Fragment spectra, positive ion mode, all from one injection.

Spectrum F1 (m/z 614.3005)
strong (>30%): 105.033 [C7H5O+] 537.248 [C31H37O8+ loss of C2H7NO2] 295.169 313.179 [C20H25O3+] 267.175 [C19H23O+]
medium (5-30%): 538.250 285.185 [C19H25O2+] 355.190 [C22H27O4+] 161.096 [C11H13O+] 277.158 [C20H21O+] 225.127 [C16H17O+] 249.164 [C19H21+] 373.200 [C22H29O5+] 229.159 [C16H21O+] 296.173 239.143 [C17H19O+] 106.036 253.157 [C18H21O+]
Identity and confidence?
Ion C33H44NO10+, likely [M+NH4]+ of C33H40O10; structure open. Retention 4.6 min.

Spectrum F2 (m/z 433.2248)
strong (>30%): 373.200 [C22H29O5+ loss of C2H4O2] 313.179 [C20H25O3+]
medium (5-30%): 374.203 314.182 295.168 255.138 [C17H19O2+] 331.190 [C20H27O4+] 227.143 [C16H19O+] 267.174 [C19H23O+] 229.157 [C16H21O+]
weak (<5%): 285.187 [C19H25O2+] 185.132 375.203 161.096 237.126
What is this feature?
Ion C24H33O7+, likely [M+H]+ of C24H32O7; structure open. Retention 4.6 min.

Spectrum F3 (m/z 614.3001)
strong (>30%): 105.033 [C7H5O+] 537.246 [C31H37O8+ loss of C2H7NO2] 295.169 313.179 [C20H25O3+] 267.174 [C19H23O+]
medium (5-30%): 285.184 [C19H25O2+] 538.251 355.188 [C22H27O4+] 277.159 [C20H21O+] 161.096 [C11H13O+] 373.200 [C22H29O5+] 239.143 [C17H19O+] 296.171 229.158 [C16H21O+] 225.127 [C16H17O+] 331.189 [C20H27O4+] 249.164 [C19H21+] 314.182
Identity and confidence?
Ion C33H44NO10+, likely [M+NH4]+ of C33H40O10; structure open. Retention 4.6 min.

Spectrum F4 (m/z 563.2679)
strong (>30%): 131.049 [C9H7O+]
medium (5-30%): 563.262 [C33H39O8+ precursor] 295.169 267.174 [C19H23O+] 313.179 [C20H25O3+] 132.052 285.184 [C19H25O2+] 277.158 [C20H21O+]
weak (<5%): 201.127 [C14H17O+] 229.159 [C16H21O+] 103.054 [C8H7+] 239.142 [C17H19O+] 296.172 249.163 [C19H21+] 88.075 229.122 157.064 331.188
Identity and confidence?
Composition C33H39O8+; not identified further. Retention 4.7 min.

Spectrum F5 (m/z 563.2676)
strong (>30%): 131.050 [C9H7O+]
medium (5-30%): 563.261 [C33H39O8+ precursor] 295.169 267.174 [C19H23O+] 313.179 [C20H25O3+] 132.052 285.185 [C19H25O2+]
weak (<5%): 103.054 [C8H7+] 88.076 277.158 [C20H21O+] 201.128 [C14H17O+] 229.159 [C16H21O+] 229.122 249.164 157.065 239.142 296.173 225.128
What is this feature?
Composition C33H39O8+; not identified further. Retention 4.7 min.

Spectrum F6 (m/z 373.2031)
strong (>30%): 313.179 [C20H25O3+ loss of C2H4O2] 373.200 [C22H29O5+ precursor]
medium (5-30%): 295.167 314.181 227.143 [C16H19O+] 229.159 [C16H21O+] 255.138 [C17H19O2+] 267.173 [C19H23O+] 285.185 [C19H25O2+ loss of C3H4O3] 228.149 185.132 [C14H17+] 211.148 [C16H19+] 161.096 [C11H13O+] 256.146 331.189 [C20H27O4+ loss of C2H2O] 263.126 [C15H19O4+] 277.159 [C20H21O+ loss of C2H8O4] 296.172
Best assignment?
Composition C22H29O5+; not identified further. Retention 4.7 min.

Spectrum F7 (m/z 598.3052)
strong (>30%): 131.049 [C9H7O+] 563.263 [C33H39O8+ loss of H2O + NH3] 373.200 [C22H29O5+] 313.180 [C20H25O3+]
medium (5-30%): 295.169 267.175 [C19H23O+] 564.265 132.052 285.185 [C19H25O2+] 314.183 374.204 229.158 [C16H21O+] 537.245 [C31H37O8+ loss of C2H7NO] 539.259 [C31H39O8+ loss of C2H5NO] 297.182 [C20H25O2+] 331.189 [C20H27O4+] 227.142 [C16H19O+] 263.127 [C15H19O4+]
Which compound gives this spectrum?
Ion C33H44NO9+, likely [M+NH4]+ of C33H40O9; structure open. Retention 4.8 min.

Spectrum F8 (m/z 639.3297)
strong (>30%): 124.039 [C6H6NO2+]
medium (5-30%): 295.164 313.177 267.175 [C19H23O+] 517.274 537.239 [C33H33N2O5+] 285.187 [C19H25O2+] 268.176 [C11H26NO6+] 296.169 538.246 [C30H36NO8+] 597.270 314.184 147.080 [C10H11O+] 161.098 83.046 598.270 518.280 229.157
Annotation?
Composition C35H47N2O9+; not identified further. This ion alone may not settle the call. Retention 4.8 min.

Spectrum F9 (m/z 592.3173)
strong (>30%): 515.264 [C29H39O8+ loss of C2H7NO2] 313.180 [C20H25O3+] 295.169 475.232 [C26H35O8+] 267.175 [C19H23O+] 517.278 [C29H41O8+ loss of C2H5NO2] 285.185 [C19H25O2+]
medium (5-30%): 83.049 [C5H7O+] 516.266 373.200 [C22H29O5+] 355.190 [C22H27O4+] 161.096 [C11H13O+] 277.158 [C20H21O+] 476.235 249.164 [C19H21+] 225.127 [C16H17O+] 239.143 [C17H19O+] 229.159 [C16H21O+]
What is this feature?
Ion C31H46NO10+, likely [M+NH4]+ of C31H42O10; structure open. Retention 4.8 min.

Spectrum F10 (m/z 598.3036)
strong (>30%): 131.049 [C9H7O+] 313.179 [C20H25O3+] 373.199 [C22H29O5+] 563.261 [C33H39O8+ loss of H2O + NH3]
medium (5-30%): 295.169 537.245 [C31H37O8+ loss of C2H7NO] 539.260 [C31H39O8+ loss of C2H5NO] 297.182 [C20H25O2+] 267.174 [C19H23O+] 314.182 285.183 [C19H25O2+] 519.284 269.186 [C19H25O+] 564.264 296.172 132.052 357.203 [C22H29O4+] 268.177
What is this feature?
Ion C33H44NO9+, likely [M+NH4]+ of C33H40O9; structure open. Retention 4.8 min.

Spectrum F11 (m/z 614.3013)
strong (>30%): 105.034 [C7H5O+] 537.248 [C31H37O8+ loss of C2H7NO2] 295.170 313.180 [C20H25O3+] 475.232 [C26H35O8+] 267.175 [C19H23O+] 285.185 [C19H25O2+]
medium (5-30%): 538.251 373.200 [C22H29O5+] 476.235 355.190 [C22H27O4+] 161.096 [C11H13O+] 277.159 [C20H21O+] 225.127 [C16H17O+] 229.158 [C16H21O+] 249.164 [C19H21+] 314.182 239.143 [C17H19O+]
What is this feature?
Ion C33H44NO10+, likely [M+NH4]+ of C33H40O10; structure open. Retention 4.9 min.

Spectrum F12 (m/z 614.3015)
strong (>30%): 105.033 [C7H5O+] 537.248 [C31H37O8+ loss of C2H7NO2] 475.232 [C26H35O8+] 313.180 [C20H25O3+] 295.170 267.174 [C19H23O+] 285.185 [C19H25O2+] 538.250
medium (5-30%): 355.190 [C22H27O4+] 161.096 [C11H13O+] 476.235 373.200 [C22H29O5+] 277.158 [C20H21O+] 225.128 [C16H17O+] 229.159 [C16H21O+] 239.143 [C17H19O+] 314.183 249.164 [C19H21+]
What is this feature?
Ion C33H44NO10+, likely [M+NH4]+ of C33H40O10; structure open. Retention 4.9 min.

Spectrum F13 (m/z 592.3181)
strong (>30%): 515.265 [C29H39O8+ loss of C2H7NO2] 517.280 [C29H41O8+ loss of C2H5NO2] 475.233 [C26H35O8+] 313.181 [C20H25O3+] 295.170 267.175 [C19H23O+]
medium (5-30%): 285.185 [C19H25O2+] 83.049 [C5H7O+] 516.267 373.201 [C22H29O5+] 355.190 [C22H27O4+] 161.096 [C11H13O+] 277.159 [C20H21O+] 476.235 331.191 [C20H27O4+] 225.127 [C16H17O+] 239.143 [C17H19O+] 229.159 [C16H21O+]
Annotation?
Ion C31H46NO10+, likely [M+NH4]+ of C31H42O10; structure open. Retention 5.0 min.

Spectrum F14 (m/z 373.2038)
strong (>30%): 313.179 [C20H25O3+ loss of C2H4O2] 295.170
medium (5-30%): 314.180 267.175 [C19H23O+] 185.080 [C9H13O4+] 277.157 [C20H21O+ loss of C2H8O4] 296.169 217.121 [C14H17O2+] 225.125 [C16H17O+] 199.112 [C14H15O+] 253.122 [C17H17O2+] 285.181 [C19H25O2+ loss of C3H4O3] 189.127 [C13H17O+] 159.079 [C11H11O+] 211.110 [C15H15O+] 123.078 [C8H11O+] 355.191 [C22H27O4+ loss of H2O] 177.091 [C11H13O2+]
Best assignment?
Composition C22H29O5+; not identified further. Retention 5.0 min.

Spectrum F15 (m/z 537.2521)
strong (>30%): 313.179 [C20H25O3+]
medium (5-30%): 295.168 314.183 105.033 [C7H5O+] 267.174 [C19H23O+] 537.248 [C31H37O8+ precursor] 296.171 285.183 [C19H25O2+] 277.158 [C20H21O+] 131.048 [C9H7O+]
weak (<5%): 225.127 [C16H17O+] 229.157 [C16H21O+] 239.143 253.122 355.189 229.119 225.164
Best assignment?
Composition C31H37O8+; not identified further. Retention 5.1 min.

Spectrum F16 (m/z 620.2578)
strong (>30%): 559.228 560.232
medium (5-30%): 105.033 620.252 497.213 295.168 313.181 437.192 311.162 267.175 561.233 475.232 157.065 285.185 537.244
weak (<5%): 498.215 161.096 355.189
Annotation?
No annotation. Retention 5.1 min.

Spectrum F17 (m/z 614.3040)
strong (>30%): 537.250 [C31H37O8+ loss of C2H7NO2] 475.234 [C26H35O8+] 105.033 [C7H5O+] 313.180 [C20H25O3+] 295.170 267.175 [C19H23O+]
medium (5-30%): 538.252 285.185 [C19H25O2+] 476.236 373.201 [C22H29O5+] 355.190 [C22H27O4+] 161.097 [C11H13O+] 277.158 [C20H21O+] 314.182 296.172 225.127 [C16H17O+] 331.190 [C20H27O4+] 415.211 [C24H31O6+]
What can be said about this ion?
Ion C33H44NO10+, likely [M+NH4]+ of C33H40O10; structure open. Retention 5.1 min.

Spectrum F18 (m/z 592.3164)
strong (>30%): 313.179 [C20H25O3+] 295.169 515.263 [C29H39O8+ loss of C2H7NO2] 475.231 [C26H35O8+] 267.174 [C19H23O+] 83.049 [C5H7O+] 285.185 [C19H25O2+] 517.276 [C29H41O8+ loss of C2H5NO2] 355.189 [C22H27O4+] 516.265 373.199 [C22H29O5+]
medium (5-30%): 277.158 [C20H21O+] 476.234 249.163 [C19H21+] 225.128 [C16H17O+] 331.189 [C20H27O4+] 229.159 [C16H21O+] 314.182
Best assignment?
Ion C31H46NO10+, likely [M+NH4]+ of C31H42O10; structure open. Retention 5.1 min.

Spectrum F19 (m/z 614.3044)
strong (>30%): 537.250 [C31H37O8+ loss of C2H7NO2] 475.234 [C26H35O8+] 105.034 [C7H5O+] 313.181 [C20H25O3+] 295.170 267.175 [C19H23O+] 538.252
medium (5-30%): 285.185 [C19H25O2+] 476.235 355.190 [C22H27O4+] 373.201 [C22H29O5+] 277.159 [C20H21O+] 161.096 [C11H13O+] 331.190 [C20H27O4+] 314.183 225.128 [C16H17O+] 249.164 [C19H21+] 239.143 [C17H19O+]
Best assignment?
Ion C33H44NO10+, likely [M+NH4]+ of C33H40O10; structure open. Retention 5.2 min.

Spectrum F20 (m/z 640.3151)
strong (>30%): 131.049 [C9H7O+]
medium (5-30%): 563.264 [C33H39O8+ loss of C2H7NO2] 295.169 267.175 [C19H23O+] 124.039 313.178 [C20H25O3+] 132.052 475.234 [C26H35O8+] 564.267
weak (<5%): 285.182 [C19H25O2+] 277.158 [C20H21O+] 239.144 [C17H19O+] 373.200 [C22H29O5+] 161.097 [C11H13O+] 355.191 [C22H27O4+] 249.161 [C19H21+] 296.169 187.112
What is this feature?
Ion C35H46NO10+, likely [M+NH4]+ of C35H42O10; structure open. Retention 5.4 min.

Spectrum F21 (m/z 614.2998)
strong (>30%): 105.033 [C7H5O+] 475.231 [C26H35O8+] 537.246 [C31H37O8+ loss of C2H7NO2] 295.168 313.178 [C20H25O3+] 267.174 [C19H23O+] 285.185 [C19H25O2+]
medium (5-30%): 476.233 102.091 538.247 373.199 [C22H29O5+] 277.155 [C20H21O+] 355.190 [C22H27O4+] 225.129 [C16H17O+] 229.159 [C16H21O+] 331.191 [C20H27O4+] 415.209 [C24H31O6+] 161.096 [C11H13O+]
Identity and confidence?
Composition C33H44NO10+; not identified further. Retention 5.5 min.

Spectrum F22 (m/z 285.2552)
strong (>30%): 138.091 [C8H12NO+] 156.102 [C8H14NO2+]
medium (5-30%): 139.094 157.102 110.097 [C7H12N+]
weak (<5%): 174.113 113.132
What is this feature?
Ion C16H33N2O2+, likely [M+NH4]+ of C16H29NO2; structure open. Retention 5.7 min.
Structure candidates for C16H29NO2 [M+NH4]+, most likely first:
  CCCCCCCCOC(=O)CCCCCCC#N (in silico) (0.14)
  CCCCC(CC)COC(=O)CCCCCCC#N (in silico) (0.05)
  something else (0.81)

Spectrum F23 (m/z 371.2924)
strong (>30%): 182.118 [C10H16NO2+] 200.129 [C10H18NO3+]
medium (5-30%): 155.107 [C9H15O2+] 164.108 [C10H14NO+] 242.138 [C12H20NO4+] 136.111 [C9H14N+] 312.253 [C18H34NO3+ loss of C2H5NO] 183.121
weak (<5%): 201.134 354.265
Identity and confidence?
Composition C20H39N2O4+; not identified further. Retention 5.8 min.

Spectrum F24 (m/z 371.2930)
strong (>30%): 182.118 [C10H16NO2+] 200.129 [C10H18NO3+]
medium (5-30%): 155.107 [C9H15O2+] 242.139 [C12H20NO4+] 164.107 [C10H14NO+] 136.112 [C9H14N+] 183.120 201.131 312.252 [C18H34NO3+ loss of C2H5NO]
weak (<5%): 354.261 [C20H36NO4+ loss of NH3]
What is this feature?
Best ion formula, uncertain: C20H39N2O4+. Retention 5.8 min.

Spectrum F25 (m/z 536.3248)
strong (>30%): 297.185 [C20H25O2+] 269.190 [C19H25O+] 315.194 [C20H27O3+] 279.174 [C20H23O+]
medium (5-30%): 459.273 [C27H39O6+ loss of C2H7NO2] 357.204 [C22H29O4+] 298.188 241.158 [C17H21O+] 213.128 [C15H17O+] 199.112 [C14H15O+] 255.137 [C17H19O2+] 281.153 [C19H21O2+] 270.193 121.101 [C9H13+] 251.179 [C19H23+] 253.158 [C18H21O+] 316.198 299.164 [C19H23O3+]
What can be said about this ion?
Ion C29H46NO8+, likely [M+NH4]+ of C29H42O8; structure open. Retention 5.8 min.

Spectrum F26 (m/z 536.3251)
strong (>30%): 297.184 [C20H25O2+] 269.190 [C19H25O+] 315.195 [C20H27O3+] 279.173 [C20H23O+]
medium (5-30%): 459.271 [C27H39O6+ loss of C2H7NO2] 298.187 357.205 [C22H29O4+] 199.112 [C14H15O+] 213.128 [C15H17O+] 241.159 [C17H21O+] 281.153 [C19H21O2+] 255.138 [C17H19O2+] 270.194 316.197 121.101 [C9H13+] 253.158 [C18H21O+] 241.121 [C16H17O2+] 251.179 [C19H23+]
Which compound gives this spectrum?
Ion C29H46NO8+, likely [M+NH4]+ of C29H42O8; structure open. Class: Prenol lipids. Retention 5.8 min.

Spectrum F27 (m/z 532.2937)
strong (>30%): 295.169
medium (5-30%): 313.179 [C20H25O3+] 277.157 [C20H21O+] 355.192 [C22H27O4+] 296.170 267.174 [C19H23O+] 337.180 [C22H25O3+] 237.128 [C17H17O+] 314.184 249.163 [C19H21+] 268.178 297.182 [C20H25O2+] 338.183 356.192
weak (<5%): 395.223 [C25H31O4+] 253.120 [C17H17O2+] 327.194 [C21H27O3+] 159.079 [C11H11O+]
What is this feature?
Ion C29H42NO8+, likely [M+NH4]+ of C29H38O8; structure open. Retention 5.8 min.

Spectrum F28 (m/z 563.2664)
strong (>30%): 313.180 [C20H25O3+] 131.048 [C9H7O+]
medium (5-30%): 295.170 314.183 157.066 [C11H9O+] 267.171 [C19H23O+] 132.054
weak (<5%): 296.180 201.129 [C14H17O+] 285.187 [C19H25O2+] 249.163 [C19H21+] 191.109 355.188 163.114 253.119 268.176 173.099 257.189
Best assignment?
Composition C33H39O8+; not identified further. Retention 5.9 min.

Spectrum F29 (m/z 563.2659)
strong (>30%): 313.180 [C20H25O3+] 131.049 [C9H7O+]
medium (5-30%): 314.184 295.168 267.175 [C19H23O+] 563.260 [C33H39O8+ precursor] 355.188 [C22H27O4+] 285.184 [C19H25O2+] 157.065 [C11H9O+] 296.172
weak (<5%): 132.053 239.175 121.100 277.158
What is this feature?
Composition C33H39O8+; not identified further. Retention 5.9 min.

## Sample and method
Source: Euphorbia abdelkuri
Acquired on: Maxis II q-TOF
Preparation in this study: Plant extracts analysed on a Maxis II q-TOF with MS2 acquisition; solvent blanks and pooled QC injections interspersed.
Project: Various plant parts
MassIVE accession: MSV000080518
